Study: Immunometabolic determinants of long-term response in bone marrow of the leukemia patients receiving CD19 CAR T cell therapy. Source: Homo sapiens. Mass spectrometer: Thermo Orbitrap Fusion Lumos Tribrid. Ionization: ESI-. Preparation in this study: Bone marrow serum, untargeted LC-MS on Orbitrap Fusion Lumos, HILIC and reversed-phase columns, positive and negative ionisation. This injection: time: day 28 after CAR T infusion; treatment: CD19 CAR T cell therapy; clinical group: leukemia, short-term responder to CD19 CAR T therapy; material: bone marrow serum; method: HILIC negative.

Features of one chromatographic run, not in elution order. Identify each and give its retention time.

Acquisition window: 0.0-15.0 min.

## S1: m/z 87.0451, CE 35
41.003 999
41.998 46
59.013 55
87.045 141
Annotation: Ion C4H7O2-, likely [M-H]- of C4H8O2; structure open. Confidence 0.98. Retention time: 3.5 min.
Possible structures for C4H8O2 [M-H]- (probability): butyrate, CCCC(=O)O 38%; isobutanoate, CC(C)C(=O)O 16%; none of these 46%

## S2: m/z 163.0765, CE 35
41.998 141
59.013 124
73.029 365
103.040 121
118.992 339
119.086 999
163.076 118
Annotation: Ion C10H11O2-, likely [M-H]- of C10H12O2; structure open. Confidence 1.00. Retention time: 5.1 min.
Possible structures for C10H12O2 [M-H]- (probability): 2-phenylbutyric acid, CCC(C(=O)O)c1ccccc1 25%; 2,4,6-trimethylbenzoic acid, Cc1cc(C)c(C(=O)O)c(C)c1 7%; CC(C)(C(=O)O)c1ccccc1 3%; none of these 65%

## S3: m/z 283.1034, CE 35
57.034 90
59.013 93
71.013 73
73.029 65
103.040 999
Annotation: Composition C10H19O9-; not identified further. Confidence 0.99. Retention time: 5.5 min.

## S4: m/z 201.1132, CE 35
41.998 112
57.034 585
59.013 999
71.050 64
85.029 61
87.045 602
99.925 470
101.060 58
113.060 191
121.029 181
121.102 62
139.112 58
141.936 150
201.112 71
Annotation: Ion C10H17O4-, likely [M-H]- of C10H18O4; structure open. Confidence 0.91. Retention time: 2.8 min.

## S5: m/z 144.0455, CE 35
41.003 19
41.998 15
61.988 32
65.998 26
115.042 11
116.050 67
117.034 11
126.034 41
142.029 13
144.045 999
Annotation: Composition C9H6NO-; not identified further. Confidence 1.00. Retention time: 1.8 min.

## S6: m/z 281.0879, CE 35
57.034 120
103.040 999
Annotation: Peaks explained: 103.040 C4H7O3-, 57.034 C3H5O-. Composition C10H17O9-; not identified further. Confidence 0.99. Retention time: 5.7 min.

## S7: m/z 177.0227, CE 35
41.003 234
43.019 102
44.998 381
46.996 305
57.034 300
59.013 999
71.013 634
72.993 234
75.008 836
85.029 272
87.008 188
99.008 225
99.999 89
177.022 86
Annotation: Fragments: 75.008 C2H3O3-, 59.013 C2H3O2-. Ion C6H9O4S-, likely [M-H]- of C6H10O4S; structure open. Likely class: Organooxygen compounds. Confidence 0.91. Retention time: 4.9 min.
Possible structures for C6H10O4S [M-H]- (probability): 2,3-dihydroxy-5-methylthio-4-pentenoic acid, CSC=CC(O)C(O)C(=O)O 13%; CSCC1OC(=O)C(O)C1O (in silico) 10%; 3-hydroxy-5-methylsulfanyloxolane-2-carboxylic acid, CSC1CC(O)C(C(=O)O)O1 4%; none of these 73%

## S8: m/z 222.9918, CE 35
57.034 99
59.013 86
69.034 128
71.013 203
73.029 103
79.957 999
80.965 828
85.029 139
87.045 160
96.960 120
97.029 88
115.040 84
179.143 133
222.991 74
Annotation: Ion C6H7O7S-, likely [M-H]- of C6H8O7S; structure open. Confidence 0.98. Retention time: 2.0 min.

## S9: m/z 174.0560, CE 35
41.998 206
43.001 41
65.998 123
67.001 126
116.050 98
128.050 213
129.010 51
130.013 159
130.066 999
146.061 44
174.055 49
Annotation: Composition C10H8NO2-; not identified further. Confidence 1.00. Retention time: 1.7 min.

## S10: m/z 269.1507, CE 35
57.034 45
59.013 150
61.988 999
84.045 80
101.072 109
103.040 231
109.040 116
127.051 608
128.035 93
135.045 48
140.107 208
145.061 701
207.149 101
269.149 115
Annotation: Main product ions: 145.061 C5H9N2O3-, 140.107 C8H14NO-, 127.051 C5H7N2O2-, 109.040 C5H5N2O-, 103.040 C4H7O3-, 59.013 C2H3O2-. Composition C13H21N2O4-; not identified further. Likely class: Carboxylic acids and derivatives. Confidence 0.99. Retention time: 5.8 min.

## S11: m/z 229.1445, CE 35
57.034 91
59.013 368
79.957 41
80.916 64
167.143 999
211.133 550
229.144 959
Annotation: Ion C12H21O4-, likely [M-H]- of C12H22O4; structure open. Likely class: Fatty Acyls. Confidence 0.99. Retention time: 2.4 min.

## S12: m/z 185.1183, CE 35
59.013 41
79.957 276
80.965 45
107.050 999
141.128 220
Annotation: Composition C10H17O3-; not identified further. Confidence 0.96. Retention time: 1.8 min.

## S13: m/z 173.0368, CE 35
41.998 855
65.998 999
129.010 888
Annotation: Ion C6H6FN2O3-, likely [M-H]- of C6H7FN2O3; structure open. Likely class: Diazines. Confidence 0.97. Retention time: 1.8 min.
Possible structures for C6H7FN2O3 [M-H]- (probability): CC(O)n1cc(F)c(=O)[nH]c1=O (in silico) 13%; 5-fluoro-1-(2-hydroxyethyl)pyrimidine-2,4-dione, O=c1[nH]c(=O)n(CCO)cc1F 12%; O=c1[nH]c(OCCO)ncc1F (in silico) 3%; none of these 72%

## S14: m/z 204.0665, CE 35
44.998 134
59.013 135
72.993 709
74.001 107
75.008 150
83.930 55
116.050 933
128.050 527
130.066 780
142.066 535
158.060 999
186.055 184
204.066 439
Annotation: Level 2: Indolelactic acid | C11H11NO3 | [M-H]- | O=C(O)C(O)Cc1c[nH]c2ccccc12. Retention time: 4.5 min.

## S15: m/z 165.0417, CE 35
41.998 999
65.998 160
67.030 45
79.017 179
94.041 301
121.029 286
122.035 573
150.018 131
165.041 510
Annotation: Neutral formula C6H6N4O2 ([M-H]-); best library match 3-Methylxanthine, SMILES Cn1c(=O)[nH]c(=O)c2[nH]cnc21. Class: Organoheterocyclic compounds > Imidazopyrimidines. Retention time: 2.5 min.

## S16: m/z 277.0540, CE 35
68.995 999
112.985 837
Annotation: Ion C8H12F3O7-, likely [M+CF3COO]- of C6H12O5; structure open. Another ion of the same compound would help confirm this. Confidence 0.93. Retention time: 5.4 min.

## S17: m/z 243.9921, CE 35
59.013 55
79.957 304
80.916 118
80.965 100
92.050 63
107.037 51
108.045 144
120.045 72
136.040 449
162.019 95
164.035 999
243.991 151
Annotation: Fragment formulas: 164.035 C8H6NO3-, 136.040 C7H6NO2-, 120.045 C7H6NO-, 108.045 C6H6NO-, 92.050 C6H6N-, 80.965 HO3S-. Ion C8H6NO6S-, likely [M-H]- of C8H7NO6S; structure open. Confidence 0.98. Retention time: 2.3 min.

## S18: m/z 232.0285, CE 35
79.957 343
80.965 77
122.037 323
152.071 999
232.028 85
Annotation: Assigned ions: 152.071 C8H10NO2-, 80.965 HO3S-. Ion C8H10NO5S-, likely [M-H]- of C8H11NO5S; structure open. Confidence 1.00. Retention time: 4.7 min.
Possible structures for C8H11NO5S [M-H]- (probability): dopamine 4-O-sulfate, NCCc1ccc(OS(=O)(=O)O)c(O)c1 8%; dopamine 3-O-sulfate, NCCc1ccc(O)c(OS(=O)(=O)O)c1 8%; none of these 84%

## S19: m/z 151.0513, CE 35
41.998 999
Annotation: Ion C7H7N2O2-, likely [M-H]- of C7H8N2O2; structure open. Confidence 0.96. Retention time: 1.9 min.

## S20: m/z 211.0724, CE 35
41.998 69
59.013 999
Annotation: Peaks explained: 59.013 C2H3O2-, 41.998 CNO-. Ion C9H11N2O4-, likely [M-H]- of C9H12N2O4; structure open. Confidence 0.93. Retention time: 1.9 min.
Possible structures for C9H12N2O4 [M-H]- (probability): 2-(6-methyl-2,4-dioxo-1H-pyrimidin-5-yl)ethyl acetate, CC(=O)OCCc1c(C)[nH]c(=O)[nH]c1=O 15%; none of these 85%

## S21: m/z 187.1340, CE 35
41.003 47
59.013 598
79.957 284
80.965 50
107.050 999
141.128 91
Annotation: Composition C10H19O3-; not identified further. Confidence 0.99. Retention time: 1.6 min.

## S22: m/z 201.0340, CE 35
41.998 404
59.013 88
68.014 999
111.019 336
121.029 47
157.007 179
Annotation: Fragments: 111.019 C4H3N2O2-, 68.014 C3H2NO-, 41.998 CNO-. Ion C7H9N2O3S-, likely [M-H]- of C7H10N2O3S; structure open. Confidence 0.95. Retention time: 1.7 min.

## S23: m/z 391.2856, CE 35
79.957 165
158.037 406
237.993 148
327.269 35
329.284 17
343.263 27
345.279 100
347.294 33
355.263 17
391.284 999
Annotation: Composition C24H39O4-; not identified further. Likely class: Steroids and steroid derivatives. Confidence 0.94. Retention time: 1.6 min.

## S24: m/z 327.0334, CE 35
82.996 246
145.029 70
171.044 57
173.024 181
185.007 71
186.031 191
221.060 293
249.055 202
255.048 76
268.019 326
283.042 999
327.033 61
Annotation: Level 4: C17H12O5S | [M-H]-. Retention time: 2.3 min.

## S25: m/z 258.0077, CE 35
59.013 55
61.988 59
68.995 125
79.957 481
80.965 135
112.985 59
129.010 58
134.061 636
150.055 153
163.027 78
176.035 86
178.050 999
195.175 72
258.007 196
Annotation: Composition C9H8NO6S-; not identified further. Confidence 0.99. Retention time: 1.8 min.

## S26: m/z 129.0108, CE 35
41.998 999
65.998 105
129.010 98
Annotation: Best structure, with high confidence: 5-Fluorouracil, O=c1[nH]cc(F)c(=O)[nH]1 (C4H3FN2O2, [M-H]-). Confidence 1.00. Retention time: 1.8 min.

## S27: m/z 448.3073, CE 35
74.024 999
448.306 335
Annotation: [M-H]- of C26H43NO5: Glycoursodeoxycholic acid, CC(CCC(=O)NCC(=O)O)C1CCC2C3C(O)CC4CC(O)CCC4(C)C3CCC12C, or an isomer much like it. Likely class: Steroids and steroid derivatives. Confidence 0.95. Retention time: 5.7 min.
Possible structures for C26H43NO5 [M-H]- (probability): glycodeoxycholic acid, CC(CCC(=O)NCC(=O)O)C1CCC2C3CCC4CC(O)CCC4(C)C3CC(O)C12C 30%; Glycoursodeoxycholic acid, CC(CCC(=O)NCC(=O)O)C1CCC2C3C(O)CC4CC(O)CCC4(C)C3CCC12C 14%; Glycohyodeoxycholic acid, CC(CCC(=O)NCC(=O)O)C1CCC2C3CC(O)C4CC(O)CCC4(C)C3CCC12C 7%; none of these 49%

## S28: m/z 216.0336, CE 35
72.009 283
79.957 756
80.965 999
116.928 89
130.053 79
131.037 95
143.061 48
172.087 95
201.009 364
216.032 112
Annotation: Fragments: 80.965 HO3S-, 72.009 C2H2NO2-. Ion C8H10NO4S-, likely [M-H]- of C8H11NO4S; structure open. Confidence 0.98. Retention time: 2.1 min.

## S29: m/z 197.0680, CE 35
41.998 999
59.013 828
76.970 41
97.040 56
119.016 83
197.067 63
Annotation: Ion C7H9N4O3-, likely [M-H]- of C7H10N4O3; structure open. Confidence 0.98. Retention time: 3.0 min.

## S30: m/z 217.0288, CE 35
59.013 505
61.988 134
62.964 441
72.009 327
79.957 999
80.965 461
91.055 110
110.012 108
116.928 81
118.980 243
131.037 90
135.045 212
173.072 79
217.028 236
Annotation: Ion formula probably C7H9N2O4S-. Confidence 0.81. Retention time: 1.6 min.
